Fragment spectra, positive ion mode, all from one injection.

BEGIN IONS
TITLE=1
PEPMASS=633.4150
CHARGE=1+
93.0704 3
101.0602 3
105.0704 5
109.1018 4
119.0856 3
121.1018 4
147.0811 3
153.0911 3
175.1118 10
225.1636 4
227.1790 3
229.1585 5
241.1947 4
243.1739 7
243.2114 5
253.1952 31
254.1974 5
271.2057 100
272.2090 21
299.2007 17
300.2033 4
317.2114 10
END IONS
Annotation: The ion is C40H57O6+. Eluted at 794 s.
Possible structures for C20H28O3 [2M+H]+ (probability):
- C=C1C(=O)C23CCC4C(C)(C(=O)O)CCCC4(C)C2CCC1C3 7%
- C=C1C(=O)C23CCC1CC2C1(C)CCCC(C)(C(=O)O)C1CC3 4%
- other 89%
Fragment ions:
- m/z 105.0704 C8H9+
- m/z 109.1018 C8H13+
- m/z 121.1018 C9H13+
- m/z 175.1118 C12H15O+
- m/z 229.1585 C16H21O+
- m/z 243.1739 C17H23O+
- m/z 243.2114 C18H27+
- m/z 253.1952 C19H25+
- m/z 271.2057 C19H27O+
- m/z 299.2007 C20H27O2+
- m/z 317.2114 C20H29O3+

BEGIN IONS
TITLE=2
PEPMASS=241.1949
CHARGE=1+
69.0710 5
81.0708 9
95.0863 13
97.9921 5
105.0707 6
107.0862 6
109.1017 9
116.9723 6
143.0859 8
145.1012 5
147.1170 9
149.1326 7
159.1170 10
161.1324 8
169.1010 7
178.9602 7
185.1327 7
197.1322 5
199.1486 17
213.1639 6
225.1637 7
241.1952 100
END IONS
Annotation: The ion is C18H25+. Eluted at 793 s.
Fragment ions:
- m/z 69.0710 C5H9+
- m/z 81.0708 C6H9+
- m/z 95.0863 C7H11+
- m/z 105.0707 C8H9+
- m/z 107.0862 C8H11+
- m/z 109.1017 C8H13+
- m/z 143.0859 C11H11+ (C7H14 lost)
- m/z 145.1012 C11H13+ (C7H12 lost)
- m/z 147.1170 C11H15+ (C7H10 lost)
- m/z 149.1326 C11H17+ (C7H8 lost)
- m/z 159.1170 C12H15+ (C6H10 lost)
- m/z 161.1324 C12H17+ (C6H8 lost)
- m/z 169.1010 C13H13+ (C5H12 lost)
- m/z 185.1327 C14H17+ (C4H8 lost)
- m/z 197.1322 C15H17+ (C3H8 lost)
- m/z 199.1486 C15H19+ (C3H6 lost)
- m/z 213.1639 C16H21+ (C2H4 lost)
- m/z 225.1637 C17H21+ (CH4 lost)
- m/z 241.1952 precursor

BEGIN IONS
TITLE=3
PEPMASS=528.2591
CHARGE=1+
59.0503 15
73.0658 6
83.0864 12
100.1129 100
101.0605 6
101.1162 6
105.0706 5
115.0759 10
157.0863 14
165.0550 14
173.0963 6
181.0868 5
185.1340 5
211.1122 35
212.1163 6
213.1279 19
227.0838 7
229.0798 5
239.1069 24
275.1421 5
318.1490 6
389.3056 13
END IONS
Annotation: The ion is C29H38NO8+. Another ion of the same compound would help confirm this. Eluted at 783 s.
Fragment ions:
- m/z 59.0503 C3H7O+
- m/z 73.0658 C4H9O+
- m/z 83.0864 C6H11+
- m/z 100.1129 C6H14N+
- m/z 101.0605 C5H9O2+
- m/z 105.0706 C8H9+
- m/z 115.0759 C6H11O2+
- m/z 157.0863 C8H13O3+
- m/z 165.0550 C9H9O3+
- m/z 173.0963 C12H13O+
- m/z 181.0868 C10H13O3+
- m/z 185.1340 C14H17+
- m/z 211.1122 C15H15O+
- m/z 213.1279 C15H17O+
- m/z 239.1069 C16H15O2+
- m/z 318.1490 C21H20NO2+

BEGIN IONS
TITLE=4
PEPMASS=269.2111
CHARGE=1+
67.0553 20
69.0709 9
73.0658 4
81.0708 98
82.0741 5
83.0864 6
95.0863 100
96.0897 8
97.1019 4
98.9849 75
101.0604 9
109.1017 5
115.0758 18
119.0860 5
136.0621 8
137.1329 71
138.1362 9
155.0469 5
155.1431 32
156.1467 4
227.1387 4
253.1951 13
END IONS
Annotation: The ion is C16H29O3+. Eluted at 806 s.
Fragment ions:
- m/z 67.0553 C5H7+
- m/z 69.0709 C5H9+
- m/z 81.0708 C6H9+
- m/z 83.0864 C6H11+
- m/z 95.0863 C7H11+
- m/z 101.0604 C5H9O2+
- m/z 109.1017 C8H13+
- m/z 115.0758 C6H11O2+
- m/z 119.0860 C9H11+
- m/z 137.1329 C10H17+
- m/z 155.1431 C10H19O+

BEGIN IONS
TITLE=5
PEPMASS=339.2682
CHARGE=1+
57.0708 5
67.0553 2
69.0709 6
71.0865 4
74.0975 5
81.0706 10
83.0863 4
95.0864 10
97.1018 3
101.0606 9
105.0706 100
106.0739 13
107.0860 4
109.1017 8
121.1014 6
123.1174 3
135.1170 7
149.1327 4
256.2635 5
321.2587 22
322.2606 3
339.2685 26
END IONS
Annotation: Tentative composition C24H35O+. Possibly formed in the source. Eluted at 805 s.
Fragment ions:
- m/z 57.0708 C4H9+
- m/z 69.0709 C5H9+
- m/z 71.0865 C5H11+
- m/z 81.0706 C6H9+
- m/z 83.0863 C6H11+
- m/z 95.0864 C7H11+
- m/z 105.0706 C8H9+
- m/z 107.0860 C8H11+
- m/z 109.1017 C8H13+
- m/z 121.1014 C9H13+
- m/z 135.1170 C10H15+
- m/z 149.1327 C11H17+
- m/z 321.2587 C24H33+ (H2O lost)
- m/z 339.2685 precursor

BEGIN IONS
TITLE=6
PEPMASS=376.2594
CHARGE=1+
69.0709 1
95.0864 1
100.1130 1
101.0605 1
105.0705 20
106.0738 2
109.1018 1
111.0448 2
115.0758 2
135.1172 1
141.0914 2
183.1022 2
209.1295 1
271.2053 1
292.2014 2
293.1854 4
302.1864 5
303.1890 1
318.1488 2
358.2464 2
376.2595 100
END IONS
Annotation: C21H34N3O3+; most likely C21H33N3O3 as [M+H]+. No structure assigned. Eluted at 801 s.
Possible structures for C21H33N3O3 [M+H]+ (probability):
- CC(C)(C)C(=O)Nc1cc(NC(=O)C(C)(C)C)cc(NC(=O)C(C)(C)C)c1 25%
- other 75%
Fragment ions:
- m/z 69.0709 C5H9+
- m/z 95.0864 C7H11+
- m/z 101.0605 C5H9O2+
- m/z 105.0705 C8H9+
- m/z 109.1018 C8H13+
- m/z 111.0448 C6H7O2+
- m/z 115.0758 C6H11O2+
- m/z 135.1172 C10H15+
- m/z 141.0914 C8H13O2+
- m/z 183.1022 C10H15O3+
- m/z 209.1295 C11H17N2O2+
- m/z 292.2014 C16H26N3O2+ (C5H8O lost)
- m/z 293.1854 C16H25N2O3+ (C5H9N lost)
- m/z 302.1864 C17H24N3O2+ (C4H10O lost)
- m/z 376.2595 precursor

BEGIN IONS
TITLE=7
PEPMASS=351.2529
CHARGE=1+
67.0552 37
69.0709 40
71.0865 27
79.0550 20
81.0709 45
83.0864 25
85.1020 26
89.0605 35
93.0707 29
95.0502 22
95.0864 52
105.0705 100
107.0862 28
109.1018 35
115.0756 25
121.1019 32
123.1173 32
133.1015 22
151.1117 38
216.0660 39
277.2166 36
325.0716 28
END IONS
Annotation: C21H35O4+; most likely C21H34O4 as [M+H]+. No structure assigned. Eluted at 787 s.
Possible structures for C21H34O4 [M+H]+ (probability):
- 10-Gingerol, CCCCCCCCCC(O)CC(=O)CCc1ccc(O)c(OC)c1 44%
- COC(=O)C1(C)CCCC2(C)C3CCC4CC3(CCC12)CC4(O)OC 5%
- other 51%
Fragment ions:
- m/z 67.0552 C5H7+
- m/z 69.0709 C5H9+
- m/z 71.0865 C5H11+
- m/z 79.0550 C6H7+
- m/z 81.0709 C6H9+
- m/z 83.0864 C6H11+
- m/z 85.1020 C6H13+
- m/z 93.0707 C7H9+
- m/z 95.0502 C6H7O+
- m/z 95.0864 C7H11+
- m/z 105.0705 C8H9+
- m/z 107.0862 C8H11+
- m/z 109.1018 C8H13+
- m/z 115.0756 C6H11O2+
- m/z 121.1019 C9H13+
- m/z 123.1173 C9H15+
- m/z 133.1015 C10H13+
- m/z 151.1117 C10H15O+
- m/z 277.2166 C18H29O2+ (C3H6O2 lost)

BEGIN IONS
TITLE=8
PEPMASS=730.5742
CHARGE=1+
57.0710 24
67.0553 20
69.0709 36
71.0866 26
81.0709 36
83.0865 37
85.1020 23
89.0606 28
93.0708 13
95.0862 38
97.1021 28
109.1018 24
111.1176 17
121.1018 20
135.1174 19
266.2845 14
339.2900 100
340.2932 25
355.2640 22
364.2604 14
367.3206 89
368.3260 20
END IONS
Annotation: The ion is C41H81NO7P+. Class: Glycerophospholipids. Eluted at 790 s.
Fragment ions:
- m/z 57.0710 C4H9+
- m/z 67.0553 C5H7+
- m/z 69.0709 C5H9+
- m/z 71.0866 C5H11+
- m/z 81.0709 C6H9+
- m/z 83.0865 C6H11+
- m/z 85.1020 C6H13+
- m/z 93.0708 C7H9+
- m/z 95.0862 C7H11+
- m/z 97.1021 C7H13+
- m/z 109.1018 C8H13+
- m/z 111.1176 C8H15+
- m/z 121.1018 C9H13+
- m/z 135.1174 C10H15+
- m/z 266.2845 C18H36N+
- m/z 339.2900 C21H39O3+
- m/z 355.2640 C24H35O2+
- m/z 364.2604 C18H39NO4P+
- m/z 367.3206 C23H43O3+

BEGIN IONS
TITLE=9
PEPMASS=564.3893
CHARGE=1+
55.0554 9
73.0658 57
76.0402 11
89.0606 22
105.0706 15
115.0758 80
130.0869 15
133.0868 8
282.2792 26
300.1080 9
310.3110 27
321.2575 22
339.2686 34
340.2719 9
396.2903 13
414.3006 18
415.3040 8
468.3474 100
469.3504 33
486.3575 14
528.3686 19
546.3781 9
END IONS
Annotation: C32H54NO7+; most likely C32H53NO7 as [M+H]+. No structure assigned. Class: Steroids and steroid derivatives. Eluted at 796 s.
Fragment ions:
- m/z 73.0658 C4H9O+
- m/z 76.0402 C2H6NO2+
- m/z 105.0706 C8H9+
- m/z 115.0758 C6H11O2+
- m/z 130.0869 C6H12NO2+
- m/z 282.2792 C18H36NO+
- m/z 300.1080 C13H18NO7+
- m/z 310.3110 C20H40NO+
- m/z 339.2686 C24H35O+
- m/z 396.2903 C23H40O5+•
- m/z 414.3006 C26H40NO3+
- m/z 468.3474 C30H46NO3+ (C2H8O4 lost)
- m/z 486.3575 C30H48NO4+ (C2H6O3 lost)
- m/z 528.3686 C32H50NO5+ (2 H2O lost)
- m/z 546.3781 C32H52NO6+ (H2O lost)

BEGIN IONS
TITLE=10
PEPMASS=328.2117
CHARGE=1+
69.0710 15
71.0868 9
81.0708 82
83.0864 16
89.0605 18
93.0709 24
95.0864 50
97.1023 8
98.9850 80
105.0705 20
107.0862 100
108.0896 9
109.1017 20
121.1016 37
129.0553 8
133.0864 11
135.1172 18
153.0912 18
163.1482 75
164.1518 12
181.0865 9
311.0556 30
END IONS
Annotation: The ion is C17H30NO5+. Eluted at 798 s.
Fragment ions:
- m/z 69.0710 C5H9+
- m/z 81.0708 C6H9+
- m/z 83.0864 C6H11+
- m/z 93.0709 C7H9+
- m/z 95.0864 C7H11+
- m/z 97.1023 C7H13+
- m/z 105.0705 C8H9+
- m/z 107.0862 C8H11+
- m/z 109.1017 C8H13+
- m/z 121.1016 C9H13+
- m/z 129.0553 C6H9O3+
- m/z 135.1172 C10H15+
- m/z 153.0912 C9H13O2+
- m/z 163.1482 C12H19+
- m/z 181.0865 C10H13O3+

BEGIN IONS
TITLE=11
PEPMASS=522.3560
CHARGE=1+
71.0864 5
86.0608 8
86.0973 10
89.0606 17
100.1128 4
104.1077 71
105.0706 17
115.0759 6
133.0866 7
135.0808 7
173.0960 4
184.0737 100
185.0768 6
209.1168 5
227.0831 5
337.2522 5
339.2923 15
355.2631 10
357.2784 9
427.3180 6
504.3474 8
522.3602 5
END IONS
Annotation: Fragments are those of a lysophosphatidylcholine. Mass fits LPC 18:1, C26H52NO7P, as [M+H]+. Eluted at 808 s.
Fragment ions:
- m/z 71.0864 C5H11+
- m/z 86.0608 C4H8NO+
- m/z 86.0973 C5H12N+
- m/z 100.1128 C6H14N+
- m/z 104.1077 C5H14NO+
- m/z 105.0706 C8H9+
- m/z 115.0759 C6H11O2+
- m/z 173.0960 C12H13O+
- m/z 184.0737 C5H15NO4P+
- m/z 209.1168 C12H17O3+
- m/z 227.0831 C11H16O3P+
- m/z 337.2522 C17H38O4P+
- m/z 357.2784 C24H37O2+
- m/z 427.3180 C21H48O6P+ (C5H5NO lost)
- m/z 504.3474 C26H51NO6P+ (H2O lost)
- m/z 522.3602 precursor

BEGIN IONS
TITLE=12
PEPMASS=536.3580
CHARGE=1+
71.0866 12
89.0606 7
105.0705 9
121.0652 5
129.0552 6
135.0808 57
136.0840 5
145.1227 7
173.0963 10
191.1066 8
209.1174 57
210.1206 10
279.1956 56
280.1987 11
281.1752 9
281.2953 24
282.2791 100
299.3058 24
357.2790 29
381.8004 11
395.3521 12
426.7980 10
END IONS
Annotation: The ion is C30H50NO7+. Class: Benzene and substituted derivatives. Eluted at 803 s.
Fragment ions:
- m/z 71.0866 C5H11+
- m/z 105.0705 C8H9+
- m/z 129.0552 C6H9O3+
- m/z 145.1227 C8H17O2+
- m/z 173.0963 C12H13O+
- m/z 191.1066 C12H15O2+
- m/z 209.1174 C12H17O3+
- m/z 279.1956 C17H27O3+
- m/z 281.1752 C16H25O4+
- m/z 282.2791 C18H36NO+
- m/z 357.2790 C24H37O2+
- m/z 395.3521 C25H47O3+

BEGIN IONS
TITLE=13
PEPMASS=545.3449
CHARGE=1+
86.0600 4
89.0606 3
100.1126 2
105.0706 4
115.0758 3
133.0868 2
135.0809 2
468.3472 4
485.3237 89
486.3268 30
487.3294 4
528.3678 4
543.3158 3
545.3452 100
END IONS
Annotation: C30H50NaO7+; most likely C30H50O7 as [M+Na]+. No structure assigned. Class: Steroids and steroid derivatives. Eluted at 809 s.
Fragment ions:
- m/z 485.3237 C28H46NaO5+ (C2H4O2 lost)
- m/z 545.3452 precursor

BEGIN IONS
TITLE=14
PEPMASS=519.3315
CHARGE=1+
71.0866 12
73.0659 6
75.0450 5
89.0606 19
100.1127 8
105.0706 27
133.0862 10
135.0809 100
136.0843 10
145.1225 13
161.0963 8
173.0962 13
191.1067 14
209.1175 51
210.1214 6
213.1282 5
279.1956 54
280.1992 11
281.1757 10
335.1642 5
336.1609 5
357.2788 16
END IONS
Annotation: The ion is C30H47O7+. Another ion of the same compound would help confirm this. Eluted at 782 s.
Fragment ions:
- m/z 71.0866 C5H11+
- m/z 73.0659 C4H9O+
- m/z 75.0450 C3H7O2+
- m/z 105.0706 C8H9+
- m/z 145.1225 C8H17O2+
- m/z 161.0963 C11H13O+
- m/z 173.0962 C12H13O+
- m/z 191.1067 C12H15O2+
- m/z 209.1175 C12H17O3+
- m/z 213.1282 C15H17O+
- m/z 279.1956 C17H27O3+
- m/z 281.1757 C16H25O4+
- m/z 357.2788 C24H37O2+

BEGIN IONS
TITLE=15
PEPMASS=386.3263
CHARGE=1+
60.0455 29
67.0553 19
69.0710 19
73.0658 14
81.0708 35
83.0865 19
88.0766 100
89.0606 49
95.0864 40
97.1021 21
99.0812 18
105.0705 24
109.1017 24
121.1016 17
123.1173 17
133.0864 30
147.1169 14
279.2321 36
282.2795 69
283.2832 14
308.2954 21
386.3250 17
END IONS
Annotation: The ion is C22H44NO4+. Eluted at 787 s.
Fragment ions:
- m/z 60.0455 C2H6NO+
- m/z 67.0553 C5H7+
- m/z 69.0710 C5H9+
- m/z 73.0658 C4H9O+
- m/z 81.0708 C6H9+
- m/z 83.0865 C6H11+
- m/z 88.0766 C4H10NO+
- m/z 95.0864 C7H11+
- m/z 97.1021 C7H13+
- m/z 99.0812 C6H11O+
- m/z 105.0705 C8H9+
- m/z 109.1017 C8H13+
- m/z 121.1016 C9H13+
- m/z 123.1173 C9H15+
- m/z 147.1169 C11H15+
- m/z 282.2795 C18H36NO+
- m/z 308.2954 C20H38NO+ (C2H6O3 lost)
- m/z 386.3250 precursor

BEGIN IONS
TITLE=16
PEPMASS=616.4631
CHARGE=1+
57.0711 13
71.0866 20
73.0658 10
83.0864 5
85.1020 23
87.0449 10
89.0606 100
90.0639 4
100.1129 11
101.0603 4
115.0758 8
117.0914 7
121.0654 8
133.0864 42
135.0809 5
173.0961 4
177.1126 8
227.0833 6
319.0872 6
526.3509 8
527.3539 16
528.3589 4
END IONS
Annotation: The ion is C30H66NO11+. Class: Organooxygen compounds. Eluted at 802 s.
Fragment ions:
- m/z 71.0866 C5H11+
- m/z 73.0658 C4H9O+
- m/z 83.0864 C6H11+
- m/z 85.1020 C6H13+
- m/z 87.0449 C4H7O2+
- m/z 89.0606 C4H9O2+
- m/z 115.0758 C6H11O2+
- m/z 117.0914 C6H13O2+
- m/z 133.0864 C6H13O3+
- m/z 173.0961 C12H13O+
- m/z 177.1126 C8H17O4+

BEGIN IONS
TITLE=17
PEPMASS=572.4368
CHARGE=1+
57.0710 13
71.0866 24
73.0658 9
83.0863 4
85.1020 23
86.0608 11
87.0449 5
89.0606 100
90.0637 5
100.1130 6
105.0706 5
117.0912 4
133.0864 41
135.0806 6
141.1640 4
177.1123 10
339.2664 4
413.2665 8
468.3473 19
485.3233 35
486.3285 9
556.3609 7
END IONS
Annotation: C28H62NO10+; most likely C28H58O10 as [M+NH4]+. No structure assigned. Class: Organooxygen compounds. Eluted at 809 s.
Possible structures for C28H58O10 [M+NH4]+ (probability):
- CCCCCCCCCCOCCOCCOCCOCCOCCOCCOCCOCCOCCO 53%
- CC(C)CCCCCCCOCCOCCOCCOCCOCCOCCOCCOCCOCCO 4%
- other 43%
Fragment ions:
- m/z 57.0710 C4H9+
- m/z 71.0866 C5H11+
- m/z 73.0658 C4H9O+
- m/z 85.1020 C6H13+
- m/z 87.0449 C4H7O2+
- m/z 89.0606 C4H9O2+
- m/z 105.0706 C8H9+
- m/z 117.0912 C6H13O2+
- m/z 133.0864 C6H13O3+
- m/z 141.1640 C10H21+
- m/z 177.1123 C8H17O4+
- m/z 468.3473 C27H48O6+•

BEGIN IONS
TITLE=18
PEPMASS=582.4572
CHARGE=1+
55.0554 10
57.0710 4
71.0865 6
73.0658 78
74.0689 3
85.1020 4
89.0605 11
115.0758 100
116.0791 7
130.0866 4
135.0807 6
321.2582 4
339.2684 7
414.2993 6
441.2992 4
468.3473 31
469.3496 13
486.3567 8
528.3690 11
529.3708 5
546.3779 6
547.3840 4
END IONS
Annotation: C30H64NO9+; most likely C30H60O9 as [M+NH4]+. No structure assigned. Eluted at 796 s.
Fragment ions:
- m/z 55.0554 C4H7+
- m/z 57.0710 C4H9+
- m/z 71.0865 C5H11+
- m/z 73.0658 C4H9O+
- m/z 85.1020 C6H13+
- m/z 89.0605 C4H9O2+
- m/z 115.0758 C6H11O2+
- m/z 468.3473 C27H48O6+•

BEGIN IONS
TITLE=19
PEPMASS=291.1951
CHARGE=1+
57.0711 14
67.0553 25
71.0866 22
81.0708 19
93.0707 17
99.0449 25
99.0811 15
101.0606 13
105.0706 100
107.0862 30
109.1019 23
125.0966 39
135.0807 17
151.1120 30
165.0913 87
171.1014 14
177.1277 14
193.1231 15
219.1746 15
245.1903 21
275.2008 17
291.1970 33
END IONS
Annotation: The ion is C18H27O3+. Eluted at 786 s.
Fragment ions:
- m/z 67.0553 C5H7+
- m/z 71.0866 C5H11+
- m/z 81.0708 C6H9+
- m/z 93.0707 C7H9+
- m/z 99.0449 C5H7O2+
- m/z 99.0811 C6H11O+
- m/z 101.0606 C5H9O2+
- m/z 105.0706 C8H9+
- m/z 107.0862 C8H11+
- m/z 109.1019 C8H13+
- m/z 125.0966 C8H13O+
- m/z 151.1120 C10H15O+
- m/z 165.0913 C10H13O2+
- m/z 171.1014 C9H15O3+
- m/z 177.1277 C12H17O+
- m/z 193.1231 C12H17O2+ (C6H10O lost)
- m/z 219.1746 C15H23O+ (C3H4O2 lost)
- m/z 245.1903 C17H25O+ (CH2O2 lost)
- m/z 291.1970 precursor

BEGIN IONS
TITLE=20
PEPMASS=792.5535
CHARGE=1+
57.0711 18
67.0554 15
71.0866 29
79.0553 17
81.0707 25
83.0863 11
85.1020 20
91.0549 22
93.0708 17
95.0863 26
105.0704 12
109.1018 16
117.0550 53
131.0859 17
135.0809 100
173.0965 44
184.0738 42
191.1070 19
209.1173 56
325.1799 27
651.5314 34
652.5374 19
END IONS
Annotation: The ion is C45H79NO8P+. Class: Glycerophospholipids. Eluted at 798 s.
Fragment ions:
- m/z 67.0554 C5H7+
- m/z 71.0866 C5H11+
- m/z 79.0553 C6H7+
- m/z 81.0707 C6H9+
- m/z 83.0863 C6H11+
- m/z 85.1020 C6H13+
- m/z 91.0549 C7H7+
- m/z 93.0708 C7H9+
- m/z 95.0863 C7H11+
- m/z 105.0704 C8H9+
- m/z 109.1018 C8H13+
- m/z 117.0550 C5H9O3+
- m/z 131.0859 C10H11+
- m/z 173.0965 C12H13O+
- m/z 184.0738 C5H15NO4P+
- m/z 191.1070 C12H15O2+
- m/z 209.1173 C12H17O3+

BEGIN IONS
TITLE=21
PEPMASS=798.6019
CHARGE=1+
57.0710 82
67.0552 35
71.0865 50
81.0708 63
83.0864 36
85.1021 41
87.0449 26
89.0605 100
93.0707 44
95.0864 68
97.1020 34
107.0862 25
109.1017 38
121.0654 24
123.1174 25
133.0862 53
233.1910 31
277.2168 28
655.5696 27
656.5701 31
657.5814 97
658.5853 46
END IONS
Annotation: The ion is C45H85NO8P+. Class: Glycerophospholipids. Eluted at 799 s.
Fragment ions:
- m/z 57.0710 C4H9+
- m/z 67.0552 C5H7+
- m/z 71.0865 C5H11+
- m/z 81.0708 C6H9+
- m/z 83.0864 C6H11+
- m/z 85.1021 C6H13+
- m/z 87.0449 C4H7O2+
- m/z 93.0707 C7H9+
- m/z 95.0864 C7H11+
- m/z 97.1020 C7H13+
- m/z 107.0862 C8H11+
- m/z 109.1017 C8H13+
- m/z 123.1174 C9H15+
- m/z 233.1910 C16H25O+
- m/z 277.2168 C18H29O2+
- m/z 655.5696 C43H75O4+
- m/z 657.5814 C43H77O4+

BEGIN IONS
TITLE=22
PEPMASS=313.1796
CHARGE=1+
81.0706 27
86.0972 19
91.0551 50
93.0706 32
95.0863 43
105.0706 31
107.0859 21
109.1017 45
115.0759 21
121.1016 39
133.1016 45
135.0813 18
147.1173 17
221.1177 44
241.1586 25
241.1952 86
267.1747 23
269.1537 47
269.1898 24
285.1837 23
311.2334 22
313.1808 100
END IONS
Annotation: Formula only (level 4): ion C20H25O3+; adduct uncertain. Eluted at 809 s.
Fragment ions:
- m/z 81.0706 C6H9+
- m/z 91.0551 C7H7+
- m/z 93.0706 C7H9+
- m/z 95.0863 C7H11+
- m/z 105.0706 C8H9+
- m/z 107.0859 C8H11+
- m/z 109.1017 C8H13+
- m/z 115.0759 C6H11O2+
- m/z 121.1016 C9H13+
- m/z 133.1016 C10H13+
- m/z 147.1173 C11H15+
- m/z 221.1177 C13H17O3+ (C7H8 lost)
- m/z 241.1586 C17H21O+ (C3H4O2 lost)
- m/z 241.1952 C18H25+ (C2O3 lost)
- m/z 267.1747 C19H23O+ (CH2O2 lost)
- m/z 269.1537 C18H21O2+ (C2H4O lost)
- m/z 269.1898 C19H25O+ (CO2 lost)
- m/z 313.1808 precursor

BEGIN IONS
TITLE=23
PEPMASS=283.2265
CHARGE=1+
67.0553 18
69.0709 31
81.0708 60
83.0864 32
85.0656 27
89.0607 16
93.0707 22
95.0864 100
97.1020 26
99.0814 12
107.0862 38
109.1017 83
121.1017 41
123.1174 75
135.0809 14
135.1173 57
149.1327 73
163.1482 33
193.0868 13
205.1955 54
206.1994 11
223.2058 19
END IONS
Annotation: The ion is C17H31O3+. Eluted at 796 s.
Fragment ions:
- m/z 67.0553 C5H7+
- m/z 69.0709 C5H9+
- m/z 81.0708 C6H9+
- m/z 83.0864 C6H11+
- m/z 85.0656 C5H9O+
- m/z 93.0707 C7H9+
- m/z 95.0864 C7H11+
- m/z 97.1020 C7H13+
- m/z 99.0814 C6H11O+
- m/z 107.0862 C8H11+
- m/z 109.1017 C8H13+
- m/z 121.1017 C9H13+
- m/z 123.1174 C9H15+
- m/z 135.1173 C10H15+
- m/z 149.1327 C11H17+
- m/z 163.1482 C12H19+
- m/z 205.1955 C15H25+ (C2H6O3 lost)
- m/z 223.2058 C15H27O+ (C2H4O2 lost)

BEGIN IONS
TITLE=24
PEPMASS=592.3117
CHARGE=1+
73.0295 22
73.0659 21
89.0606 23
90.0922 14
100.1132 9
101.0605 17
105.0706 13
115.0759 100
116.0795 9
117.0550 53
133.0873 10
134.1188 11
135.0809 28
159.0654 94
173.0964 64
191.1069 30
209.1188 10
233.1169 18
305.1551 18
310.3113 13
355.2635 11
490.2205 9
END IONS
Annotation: C31H46NO10+; most likely C31H42O10 as [M+NH4]+. No structure assigned. Eluted at 788 s.
Fragment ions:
- m/z 73.0295 C3H5O2+
- m/z 73.0659 C4H9O+
- m/z 89.0606 C4H9O2+
- m/z 101.0605 C5H9O2+
- m/z 105.0706 C8H9+
- m/z 115.0759 C6H11O2+
- m/z 117.0550 C5H9O3+
- m/z 133.0873 C6H13O3+
- m/z 159.0654 C7H11O4+
- m/z 173.0964 C12H13O+
- m/z 191.1069 C12H15O2+
- m/z 209.1188 C12H17O3+
- m/z 233.1169 C14H17O3+
- m/z 305.1551 C21H21O2+
- m/z 310.3113 C20H40NO+
- m/z 355.2635 C24H35O2+

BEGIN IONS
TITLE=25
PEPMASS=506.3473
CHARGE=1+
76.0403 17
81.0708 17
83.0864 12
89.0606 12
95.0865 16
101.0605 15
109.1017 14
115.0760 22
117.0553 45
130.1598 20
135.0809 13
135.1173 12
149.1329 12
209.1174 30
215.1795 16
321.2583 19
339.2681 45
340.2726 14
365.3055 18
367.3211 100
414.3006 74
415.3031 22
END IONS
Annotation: C29H48NO6+; most likely C29H47NO6 as [M+H]+. No structure assigned. Class: Steroids and steroid derivatives. Eluted at 796 s.
Possible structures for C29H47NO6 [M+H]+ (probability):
- CCC(=O)OC1CC2C(CCC3CC(O)CCC32C)C2CCC(C(C)CCC(=O)NCC(=O)O)C12C 8%
- CCC(=O)OC1CCC2(C)C(CCC3C2CC(O)C2(C)C(C(C)CCC(=O)NCC(=O)O)CCC32)C1 (in silico) 8%
- other 84%
Fragment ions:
- m/z 76.0403 C2H6NO2+
- m/z 81.0708 C6H9+
- m/z 83.0864 C6H11+
- m/z 95.0865 C7H11+
- m/z 101.0605 C5H9O2+
- m/z 109.1017 C8H13+
- m/z 115.0760 C6H11O2+
- m/z 117.0553 C5H9O3+
- m/z 130.1598 C8H20N+
- m/z 135.1173 C10H15+
- m/z 149.1329 C11H17+
- m/z 209.1174 C12H17O3+
- m/z 215.1795 C16H23+
- m/z 339.2681 C24H35O+
- m/z 365.3055 C23H41O3+
- m/z 367.3211 C23H43O3+
- m/z 414.3006 C26H40NO3+ (C3H8O3 lost)

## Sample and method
Species: Fusarium fujikuroi
MS platform: Q Exactive
Study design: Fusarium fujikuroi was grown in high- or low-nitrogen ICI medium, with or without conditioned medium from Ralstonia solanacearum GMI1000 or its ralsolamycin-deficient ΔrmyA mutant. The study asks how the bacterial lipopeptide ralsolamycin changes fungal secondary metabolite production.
Treatment: conditioned medium of R. solanacearum GMI1000 (ralsolamycin producer)
Material: culture extract
Medium: low-nitrogen ICI medium (6 mM NH4NO3)
Title: Fusarium
